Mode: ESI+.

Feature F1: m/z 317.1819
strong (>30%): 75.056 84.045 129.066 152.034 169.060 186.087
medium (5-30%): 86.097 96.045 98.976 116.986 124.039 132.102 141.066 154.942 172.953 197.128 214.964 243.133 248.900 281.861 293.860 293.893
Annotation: Likely formula C13H24N4O5 ([M+H]+, ion C13H25N4O5+). Likely class: Carboxylic acids and derivatives. Observed at 0.8 min.
Chance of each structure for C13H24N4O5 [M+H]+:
- Gly-Gln-Leu, CC(C)CC(NC(=O)C(CCC(N)=O)NC(=O)CN)C(=O)O: 0.24
- Gly-Gln-Ile, CCC(C)C(NC(=O)C(CCC(N)=O)NC(=O)CN)C(=O)O: 0.04
- something else: 0.72
Annotated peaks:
- m/z 75.056 C2H7N2O+
- m/z 84.045 C4H6NO+
- m/z 86.097 C5H12N+
- m/z 96.045 C5H6NO+
- m/z 124.039 C6H6NO2+
- m/z 129.066 C5H9N2O2+
- m/z 132.102 C6H14NO2+
- m/z 141.066 C6H9N2O2+
- m/z 152.034 C7H6NO3+
- m/z 169.060 C7H9N2O3+
- m/z 186.087 C7H12N3O3+
- m/z 197.128 C10H17N2O2+

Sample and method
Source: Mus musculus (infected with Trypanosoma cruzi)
Instrument: Q Exactive
Sample: extract: methanol (100%); material: blood plasma; latitude and longitude as deposited: 35.19 N, 97.44 W; treatment: benznidazole; method: polar C18, positive mode, Q Exactive; health: acute Chagas disease
Project: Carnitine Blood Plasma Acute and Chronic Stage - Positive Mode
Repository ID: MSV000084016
